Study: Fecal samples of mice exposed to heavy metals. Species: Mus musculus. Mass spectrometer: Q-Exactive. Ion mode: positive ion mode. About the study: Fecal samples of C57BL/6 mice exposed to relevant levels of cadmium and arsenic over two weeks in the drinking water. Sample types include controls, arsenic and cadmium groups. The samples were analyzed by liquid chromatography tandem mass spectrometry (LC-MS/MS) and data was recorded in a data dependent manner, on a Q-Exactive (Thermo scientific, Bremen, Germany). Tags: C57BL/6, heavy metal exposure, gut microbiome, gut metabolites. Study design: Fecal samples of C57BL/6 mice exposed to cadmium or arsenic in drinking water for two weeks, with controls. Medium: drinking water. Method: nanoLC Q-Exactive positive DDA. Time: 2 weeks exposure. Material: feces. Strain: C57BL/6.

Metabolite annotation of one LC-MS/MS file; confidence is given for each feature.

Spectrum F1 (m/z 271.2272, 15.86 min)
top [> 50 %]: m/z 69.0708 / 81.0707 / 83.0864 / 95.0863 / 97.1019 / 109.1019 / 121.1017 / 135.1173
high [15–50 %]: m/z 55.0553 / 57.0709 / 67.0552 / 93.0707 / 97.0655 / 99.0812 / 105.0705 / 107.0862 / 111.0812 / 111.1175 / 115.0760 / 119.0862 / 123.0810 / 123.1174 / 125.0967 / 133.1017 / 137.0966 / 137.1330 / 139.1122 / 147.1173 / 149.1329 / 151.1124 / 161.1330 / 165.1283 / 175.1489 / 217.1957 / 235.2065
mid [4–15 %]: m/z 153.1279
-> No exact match. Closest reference: FA 16:1 ([M+H]+ 255.2319), shifted by +15.9949 (+O). Ion C16H31O3+, neutral C16H30O3. Probably an extra oxygen (hydroxylated or oxidized form); the site is not known. The scaffold is a hypothesis.
Peak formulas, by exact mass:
  55.0553 = C4H7+
  57.0709 = C4H9+
  67.0552 = C5H7+
  69.0708 = C5H9+
  81.0707 = C6H9+
  83.0864 = C6H11+
  93.0707 = C7H9+
  95.0863 = C7H11+
  97.0655 = C6H9O+
  97.1019 = C7H13+
  99.0812 = C6H11O+
  107.0862 = C8H11+
  109.1019 = C8H13+
  111.0812 = C7H11O+
  111.1175 = C8H15+
  115.0760 = C6H11O2+
  121.1017 = C9H13+
  123.0810 = C8H11O+
  123.1174 = C9H15+
  125.0967 = C8H13O+
  135.1173 = C10H15+
  137.0966 = C9H13O+
  137.1330 = C10H17+
  139.1122 = C9H15O+
  149.1329 = C11H17+
  153.1279 = C10H17O+

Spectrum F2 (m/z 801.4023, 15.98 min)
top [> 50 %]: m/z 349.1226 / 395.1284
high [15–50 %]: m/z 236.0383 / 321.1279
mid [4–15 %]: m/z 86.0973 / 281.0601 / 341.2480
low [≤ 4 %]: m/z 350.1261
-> No annotation.

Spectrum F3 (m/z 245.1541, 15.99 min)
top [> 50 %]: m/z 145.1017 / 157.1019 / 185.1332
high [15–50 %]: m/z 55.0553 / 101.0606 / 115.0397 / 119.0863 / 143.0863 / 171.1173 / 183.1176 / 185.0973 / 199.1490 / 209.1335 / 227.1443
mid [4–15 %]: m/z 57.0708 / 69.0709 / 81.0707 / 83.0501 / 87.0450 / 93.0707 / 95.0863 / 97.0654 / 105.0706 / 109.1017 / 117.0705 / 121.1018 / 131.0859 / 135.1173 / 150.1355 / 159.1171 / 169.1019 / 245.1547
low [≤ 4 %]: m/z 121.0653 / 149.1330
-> The ion is C16H21O2+. (p = 0.99).
Peak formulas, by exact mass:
  55.0553 = C4H7+
  57.0708 = C4H9+
  69.0709 = C5H9+
  81.0707 = C6H9+
  83.0501 = C5H7O+
  87.0450 = C4H7O2+
  93.0707 = C7H9+
  95.0863 = C7H11+
  97.0654 = C6H9O+
  101.0606 = C5H9O2+
  105.0706 = C8H9+
  109.1017 = C8H13+
  117.0705 = C9H9+
  119.0863 = C9H11+
  121.1018 = C9H13+
  131.0859 = C10H11+
  135.1173 = C10H15+
  143.0863 = C11H11+
  145.1017 = C11H13+
  157.1019 = C12H13+ loss of C4H8O2
  159.1171 = C12H15+ loss of C4H6O2
  169.1019 = C13H13+ loss of C3H8O2
  171.1173 = C13H15+ loss of C3H6O2
  183.1176 = C14H15+ loss of C2H6O2
  185.0973 = C13H13O+ loss of C3H8O
  185.1332 = C14H17+ loss of C2H4O2
  199.1490 = C15H19+ loss of CH2O2
  209.1335 = C16H17+ loss of 2 H2O
  227.1443 = C16H19O+ loss of H2O
  245.1547 = C16H21O2+ (precursor)

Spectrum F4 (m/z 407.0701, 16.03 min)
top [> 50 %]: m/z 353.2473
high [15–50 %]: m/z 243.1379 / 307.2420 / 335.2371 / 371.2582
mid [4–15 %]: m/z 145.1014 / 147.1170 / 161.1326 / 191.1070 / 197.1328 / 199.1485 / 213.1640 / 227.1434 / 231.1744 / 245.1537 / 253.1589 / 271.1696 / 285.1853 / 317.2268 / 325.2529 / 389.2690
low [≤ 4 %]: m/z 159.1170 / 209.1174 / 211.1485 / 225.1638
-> Not annotated.

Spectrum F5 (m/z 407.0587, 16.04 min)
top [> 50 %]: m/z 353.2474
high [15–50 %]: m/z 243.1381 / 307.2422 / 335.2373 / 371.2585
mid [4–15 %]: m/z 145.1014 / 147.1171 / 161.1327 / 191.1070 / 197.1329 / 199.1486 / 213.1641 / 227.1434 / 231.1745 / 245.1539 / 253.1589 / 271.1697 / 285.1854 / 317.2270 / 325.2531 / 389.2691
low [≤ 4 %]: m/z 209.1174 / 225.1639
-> Unassigned.

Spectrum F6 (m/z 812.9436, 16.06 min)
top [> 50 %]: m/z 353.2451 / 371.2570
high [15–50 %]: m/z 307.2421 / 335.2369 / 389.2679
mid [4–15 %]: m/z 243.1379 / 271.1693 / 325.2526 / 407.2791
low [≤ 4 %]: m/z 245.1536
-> No annotation.

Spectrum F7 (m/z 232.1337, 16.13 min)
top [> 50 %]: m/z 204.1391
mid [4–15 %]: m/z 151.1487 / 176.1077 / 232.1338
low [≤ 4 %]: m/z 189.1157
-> The ion is C14H18NO2+. (p = 1.00).
Peak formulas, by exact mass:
  176.1077 = C11H14NO+ loss of C3H4O
  204.1391 = C13H18NO+ loss of CO
  232.1338 = C14H18NO2+ (precursor)

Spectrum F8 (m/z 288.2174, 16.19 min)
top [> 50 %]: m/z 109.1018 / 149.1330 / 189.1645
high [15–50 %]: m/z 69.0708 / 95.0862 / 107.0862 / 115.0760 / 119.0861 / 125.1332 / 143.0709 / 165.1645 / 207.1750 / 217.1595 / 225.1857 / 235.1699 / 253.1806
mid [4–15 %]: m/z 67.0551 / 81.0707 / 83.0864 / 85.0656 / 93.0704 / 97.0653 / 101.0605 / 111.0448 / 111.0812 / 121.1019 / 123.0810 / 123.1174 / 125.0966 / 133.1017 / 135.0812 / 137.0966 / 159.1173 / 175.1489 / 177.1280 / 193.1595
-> Ion C15H30NO4+, likely [M+NH4]+ of C15H26O4; structure open. (p = 0.97).
Peak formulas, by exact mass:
  67.0551 = C5H7+
  69.0708 = C5H9+
  81.0707 = C6H9+
  83.0864 = C6H11+
  85.0656 = C5H9O+
  93.0704 = C7H9+
  95.0862 = C7H11+
  97.0653 = C6H9O+
  101.0605 = C5H9O2+
  107.0862 = C8H11+
  109.1018 = C8H13+
  111.0448 = C6H7O2+
  111.0812 = C7H11O+
  115.0760 = C6H11O2+
  119.0861 = C9H11+
  121.1019 = C9H13+
  123.0810 = C8H11O+
  123.1174 = C9H15+
  125.0966 = C8H13O+
  125.1332 = C9H17+
  133.1017 = C10H13+
  135.0812 = C9H11O+
  137.0966 = C9H13O+
  143.0709 = C7H11O3+
  149.1330 = C11H17+
  159.1173 = C12H15+
  165.1645 = C12H21+
  175.1489 = C13H19+
  177.1280 = C12H17O+
  189.1645 = C14H21+ loss of CH9NO4
  193.1595 = C13H21O+ loss of C2H9NO3
  207.1750 = C14H23O+ loss of CH7NO3
  217.1595 = C15H21O+ loss of H9NO3
  225.1857 = C14H25O2+ loss of CH5NO2
  235.1699 = C15H23O2+ loss of 2 H2O + NH3
  253.1806 = C15H25O3+ loss of H2O + NH3

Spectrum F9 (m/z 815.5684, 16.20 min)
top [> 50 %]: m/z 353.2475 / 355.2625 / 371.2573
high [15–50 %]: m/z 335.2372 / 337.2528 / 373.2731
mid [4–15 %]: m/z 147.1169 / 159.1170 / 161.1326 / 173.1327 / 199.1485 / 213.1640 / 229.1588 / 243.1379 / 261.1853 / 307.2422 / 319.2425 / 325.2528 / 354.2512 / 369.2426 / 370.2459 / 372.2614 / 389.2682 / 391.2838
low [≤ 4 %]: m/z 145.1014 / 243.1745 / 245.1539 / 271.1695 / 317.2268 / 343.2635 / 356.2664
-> Unassigned.

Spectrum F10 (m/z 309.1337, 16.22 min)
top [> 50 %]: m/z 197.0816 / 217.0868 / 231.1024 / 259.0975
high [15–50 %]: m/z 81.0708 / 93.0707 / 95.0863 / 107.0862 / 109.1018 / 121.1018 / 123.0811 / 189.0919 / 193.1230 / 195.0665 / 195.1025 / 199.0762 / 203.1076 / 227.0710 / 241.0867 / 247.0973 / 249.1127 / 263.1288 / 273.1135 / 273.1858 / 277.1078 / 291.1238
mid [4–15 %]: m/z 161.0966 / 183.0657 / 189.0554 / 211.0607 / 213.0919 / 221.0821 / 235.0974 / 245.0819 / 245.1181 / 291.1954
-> Ion C16H21O6+, likely [M+H]+ of C16H20O6; structure open. (p = 0.82).
Ranked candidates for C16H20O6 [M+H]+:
  COC1=C(OC)C(=O)C(CC=C(C)CCC(=O)O)=C(C)C1=O 0.10
  COC1=C(OC)C(=O)C(CCC2(C)CCC(=O)O2)=C(C)C1=O 0.07
  COCC12C(=O)C(OC)=CC(=O)C1CC=C(C)C2CC(=O)O 0.05
  other 0.78
Peak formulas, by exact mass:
  81.0708 = C6H9+
  93.0707 = C7H9+
  95.0863 = C7H11+
  107.0862 = C8H11+
  109.1018 = C8H13+
  121.1018 = C9H13+
  123.0811 = C8H11O+
  161.0966 = C11H13O+
  183.0657 = C9H11O4+
  189.0554 = C11H9O3+
  189.0919 = C12H13O2+
  193.1230 = C12H17O2+
  195.0665 = C10H11O4+
  195.1025 = C11H15O3+
  197.0816 = C10H13O4+
  199.0762 = C13H11O2+
  203.1076 = C13H15O2+
  211.0607 = C10H11O5+ loss of C6H10O
  213.0919 = C14H13O2+ loss of C2H8O4
  217.0868 = C13H13O3+ loss of C3H8O3
  221.0821 = C12H13O4+ loss of C4H8O2
  227.0710 = C14H11O3+ loss of C2H10O3
  231.1024 = C14H15O3+ loss of C2H6O3
  235.0974 = C13H15O4+ loss of C3H6O2
  241.0867 = C15H13O3+ loss of CH8O3
  245.0819 = C14H13O4+ loss of C2H8O2
  245.1181 = C15H17O3+ loss of CH2O2 + H2O
  247.0973 = C14H15O4+ loss of C2H6O2
  249.1127 = C14H17O4+ loss of C2H4O2
  259.0975 = C15H15O4+ loss of CH6O2
  263.1288 = C15H19O4+ loss of CH2O2
  273.1135 = C16H17O4+ loss of 2 H2O
  277.1078 = C15H17O5+ loss of CH4O
  291.1238 = C16H19O5+ loss of H2O

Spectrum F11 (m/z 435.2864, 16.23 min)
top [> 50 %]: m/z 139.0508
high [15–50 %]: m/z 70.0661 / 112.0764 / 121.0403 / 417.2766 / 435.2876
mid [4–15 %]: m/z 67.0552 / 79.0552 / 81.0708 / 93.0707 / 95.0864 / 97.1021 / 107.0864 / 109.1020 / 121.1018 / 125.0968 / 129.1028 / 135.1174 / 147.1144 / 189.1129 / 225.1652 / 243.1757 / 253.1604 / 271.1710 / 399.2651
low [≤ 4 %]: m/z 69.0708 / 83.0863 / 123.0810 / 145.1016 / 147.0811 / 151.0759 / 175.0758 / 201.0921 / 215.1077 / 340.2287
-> The ion is C24H39N2O5+. (p = 0.97).
Peak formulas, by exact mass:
  67.0552 = C5H7+
  70.0661 = C4H8N+
  79.0552 = C6H7+
  81.0708 = C6H9+
  93.0707 = C7H9+
  95.0864 = C7H11+
  97.1021 = C7H13+
  107.0864 = C8H11+
  109.1020 = C8H13+
  112.0764 = C6H10NO+
  121.0403 = C6H5N2O+
  121.1018 = C9H13+
  125.0968 = C8H13O+
  129.1028 = C6H13N2O+
  135.1174 = C10H15+
  139.0508 = C6H7N2O2+
  147.1144 = C6H15N2O2+
  189.1129 = C9H17O4+
  225.1652 = C17H21+
  243.1757 = C17H23O+
  271.1710 = C18H23O2+
  399.2651 = C24H35N2O3+ loss of 2 H2O
  417.2766 = C24H37N2O4+ loss of H2O
  435.2876 = C24H39N2O5+ (precursor)

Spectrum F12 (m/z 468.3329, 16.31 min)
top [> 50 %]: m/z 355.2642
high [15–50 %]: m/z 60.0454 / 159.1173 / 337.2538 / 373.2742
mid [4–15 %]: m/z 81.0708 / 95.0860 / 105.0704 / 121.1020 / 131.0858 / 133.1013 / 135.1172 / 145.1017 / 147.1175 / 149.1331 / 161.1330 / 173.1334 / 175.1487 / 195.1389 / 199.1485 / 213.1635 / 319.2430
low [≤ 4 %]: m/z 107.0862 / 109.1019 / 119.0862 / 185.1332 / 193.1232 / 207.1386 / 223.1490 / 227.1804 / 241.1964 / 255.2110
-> The ion is C26H46NO6+. (p = 0.91).
Peak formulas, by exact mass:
  81.0708 = C6H9+
  95.0860 = C7H11+
  105.0704 = C8H9+
  121.1020 = C9H13+
  131.0858 = C10H11+
  133.1013 = C10H13+
  135.1172 = C10H15+
  145.1017 = C11H13+
  147.1175 = C11H15+
  149.1331 = C11H17+
  159.1173 = C12H15+
  161.1330 = C12H17+
  173.1334 = C13H17+
  175.1487 = C13H19+
  195.1389 = C12H19O2+
  199.1485 = C15H19+
  319.2430 = C24H31+
  337.2538 = C24H33O+
  355.2642 = C24H35O2+
  373.2742 = C24H37O3+ loss of C2H9NO3

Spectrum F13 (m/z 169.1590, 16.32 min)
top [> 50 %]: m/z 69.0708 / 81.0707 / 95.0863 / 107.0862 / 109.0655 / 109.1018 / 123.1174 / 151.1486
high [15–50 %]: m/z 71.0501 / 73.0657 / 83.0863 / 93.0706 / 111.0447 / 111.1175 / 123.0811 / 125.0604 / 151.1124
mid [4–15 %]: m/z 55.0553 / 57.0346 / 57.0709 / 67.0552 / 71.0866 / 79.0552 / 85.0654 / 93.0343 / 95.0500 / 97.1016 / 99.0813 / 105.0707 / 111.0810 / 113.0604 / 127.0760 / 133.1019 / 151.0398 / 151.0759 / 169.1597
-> The ion is C11H21O+. (p = 1.00).
Peak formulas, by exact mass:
  55.0553 = C4H7+
  57.0346 = C3H5O+
  57.0709 = C4H9+
  67.0552 = C5H7+
  69.0708 = C5H9+
  71.0501 = C4H7O+ loss of C7H14
  71.0866 = C5H11+ loss of C6H10O
  73.0657 = C4H9O+ loss of C7H12
  79.0552 = C6H7+ loss of C5H14O
  81.0707 = C6H9+ loss of C5H12O
  83.0863 = C6H11+ loss of C5H10O
  85.0654 = C5H9O+ loss of C6H12
  95.0863 = C7H11+ loss of C4H10O
  97.1016 = C7H13+ loss of C4H8O
  99.0813 = C6H11O+ loss of C5H10
  107.0862 = C8H11+ loss of C3H10O
  109.1018 = C8H13+ loss of C3H8O
  111.0810 = C7H11O+ loss of C4H10
  111.1175 = C8H15+ loss of C3H6O
  123.1174 = C9H15+ loss of C2H6O
  151.1486 = C11H19+ loss of H2O
  169.1597 = C11H21O+ (precursor)

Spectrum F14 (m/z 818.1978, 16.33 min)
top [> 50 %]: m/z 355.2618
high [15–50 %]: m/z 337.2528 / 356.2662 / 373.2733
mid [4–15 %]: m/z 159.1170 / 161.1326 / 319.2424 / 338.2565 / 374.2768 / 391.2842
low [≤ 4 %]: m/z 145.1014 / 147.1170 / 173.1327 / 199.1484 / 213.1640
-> Unknown.

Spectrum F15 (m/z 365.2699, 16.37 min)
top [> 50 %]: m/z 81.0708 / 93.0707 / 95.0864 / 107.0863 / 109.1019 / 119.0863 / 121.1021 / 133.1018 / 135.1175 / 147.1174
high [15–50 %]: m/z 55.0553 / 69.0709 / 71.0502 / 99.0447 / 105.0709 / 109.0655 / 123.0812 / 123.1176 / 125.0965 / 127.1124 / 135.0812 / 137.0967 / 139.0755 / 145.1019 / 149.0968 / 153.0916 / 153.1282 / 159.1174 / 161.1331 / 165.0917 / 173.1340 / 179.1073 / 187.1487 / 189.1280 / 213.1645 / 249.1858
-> Ion C22H37O4+, likely [M+H]+ of C22H36O4; structure open. (p = 0.76).
Peak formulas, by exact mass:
  55.0553 = C4H7+
  69.0709 = C5H9+
  71.0502 = C4H7O+
  81.0708 = C6H9+
  93.0707 = C7H9+
  95.0864 = C7H11+
  99.0447 = C5H7O2+
  105.0709 = C8H9+
  107.0863 = C8H11+
  109.0655 = C7H9O+
  109.1019 = C8H13+
  119.0863 = C9H11+
  121.1021 = C9H13+
  123.0812 = C8H11O+
  123.1176 = C9H15+
  125.0965 = C8H13O+
  127.1124 = C8H15O+
  133.1018 = C10H13+
  135.0812 = C9H11O+
  135.1175 = C10H15+
  137.0967 = C9H13O+
  139.0755 = C8H11O2+
  145.1019 = C11H13+
  147.1174 = C11H15+
  149.0968 = C10H13O+
  153.0916 = C9H13O2+
  153.1282 = C10H17O+
  159.1174 = C12H15+
  161.1331 = C12H17+
  165.0917 = C10H13O2+
  173.1340 = C13H17+
  179.1073 = C11H15O2+
  187.1487 = C14H19+
  189.1280 = C13H17O+
  249.1858 = C16H25O2+

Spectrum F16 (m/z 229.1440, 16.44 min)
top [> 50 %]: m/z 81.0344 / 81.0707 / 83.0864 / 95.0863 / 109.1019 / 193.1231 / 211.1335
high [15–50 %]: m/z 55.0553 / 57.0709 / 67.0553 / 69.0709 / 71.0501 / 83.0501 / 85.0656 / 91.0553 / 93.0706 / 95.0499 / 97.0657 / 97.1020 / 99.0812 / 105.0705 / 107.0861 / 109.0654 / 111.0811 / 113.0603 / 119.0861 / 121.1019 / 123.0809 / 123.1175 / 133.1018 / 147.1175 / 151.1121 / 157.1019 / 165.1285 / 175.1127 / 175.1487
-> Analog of Brassylic acid (O=C(O)CCCCCCCCCCCC(=O)O); mass difference -16.0313, -CH4. Likely C12H20O4, observed as [M+H]+. Treat the relationship as a lead only.
Peak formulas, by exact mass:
  55.0553 = C4H7+
  57.0709 = C4H9+
  67.0553 = C5H7+
  69.0709 = C5H9+
  71.0501 = C4H7O+
  81.0344 = C5H5O+
  81.0707 = C6H9+
  83.0501 = C5H7O+
  83.0864 = C6H11+
  85.0656 = C5H9O+
  91.0553 = C7H7+
  93.0706 = C7H9+
  95.0499 = C6H7O+
  95.0863 = C7H11+
  97.0657 = C6H9O+
  97.1020 = C7H13+
  105.0705 = C8H9+
  107.0861 = C8H11+
  109.0654 = C7H9O+
  109.1019 = C8H13+
  111.0811 = C7H11O+
  113.0603 = C6H9O2+
  119.0861 = C9H11+
  121.1019 = C9H13+
  123.0809 = C8H11O+
  123.1175 = C9H15+
  133.1018 = C10H13+ loss of C2H8O4
  147.1175 = C11H15+ loss of CH6O4
  157.1019 = C12H13+ loss of H8O4
  165.1285 = C11H17O+ loss of CH2O2 + H2O
  175.1127 = C12H15O+ loss of 3 H2O
  193.1231 = C12H17O2+ loss of 2 H2O
  211.1335 = C12H19O3+ loss of H2O

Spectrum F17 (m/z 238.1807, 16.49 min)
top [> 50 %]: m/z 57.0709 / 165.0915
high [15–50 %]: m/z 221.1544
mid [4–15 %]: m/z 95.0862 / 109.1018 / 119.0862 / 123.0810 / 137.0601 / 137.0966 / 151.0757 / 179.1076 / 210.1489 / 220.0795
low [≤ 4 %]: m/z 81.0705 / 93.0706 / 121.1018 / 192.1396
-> The ion is C14H24NO2+. (p = 1.00).
Ranked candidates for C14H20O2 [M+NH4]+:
  2,6-Di-tert-butyl-1,4-benzoquinone, CC(C)(C)C1=CC(=O)C=C(C(C)(C)C)C1=O 0.44
  CC(C)(C)C1=CC(=O)C(C(C)(C)C)=CC1=O 0.12
  other 0.44
Peak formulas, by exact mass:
  57.0709 = C4H9+
  95.0862 = C7H11+
  109.1018 = C8H13+
  119.0862 = C9H11+
  123.0810 = C8H11O+
  137.0601 = C8H9O2+
  137.0966 = C9H13O+
  151.0757 = C9H11O2+ loss of C5H13N
  165.0915 = C10H13O2+ loss of C4H11N
  179.1076 = C11H15O2+ loss of C3H9N
  221.1544 = C14H21O2+ loss of NH3

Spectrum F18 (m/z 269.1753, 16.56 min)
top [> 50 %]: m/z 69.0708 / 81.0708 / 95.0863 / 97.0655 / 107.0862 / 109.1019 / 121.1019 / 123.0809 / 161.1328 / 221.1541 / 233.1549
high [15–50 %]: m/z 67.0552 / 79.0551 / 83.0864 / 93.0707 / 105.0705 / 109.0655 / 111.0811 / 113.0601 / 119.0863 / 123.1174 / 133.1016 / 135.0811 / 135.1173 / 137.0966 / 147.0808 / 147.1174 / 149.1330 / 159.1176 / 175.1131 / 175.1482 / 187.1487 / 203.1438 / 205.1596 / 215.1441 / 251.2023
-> Level 3: related to the [M+H]+ ion of Nephrosteranic acid, CCCCCCCCCCCC1OC(=O)C(C)C1C(=O)O, with -C2H6 (-30.0470 Da). Likely C15H24O4, observed as [M+H]+. The scaffold is a hypothesis.
Peak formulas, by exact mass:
  67.0552 = C5H7+
  69.0708 = C5H9+
  79.0551 = C6H7+
  81.0708 = C6H9+
  83.0864 = C6H11+
  93.0707 = C7H9+
  95.0863 = C7H11+
  97.0655 = C6H9O+
  105.0705 = C8H9+
  107.0862 = C8H11+
  109.0655 = C7H9O+
  109.1019 = C8H13+
  111.0811 = C7H11O+
  119.0863 = C9H11+
  121.1019 = C9H13+
  123.0809 = C8H11O+
  123.1174 = C9H15+
  133.1016 = C10H13+
  135.1173 = C10H15+
  137.0966 = C9H13O+
  147.1174 = C11H15+
  149.1330 = C11H17+
  159.1176 = C12H15+
  161.1328 = C12H17+
  175.1482 = C13H19+ loss of C2H6O4
  187.1487 = C14H19+ loss of CH6O4
  205.1596 = C14H21O+ loss of CH2O2 + H2O
  233.1549 = C15H21O2+ loss of 2 H2O
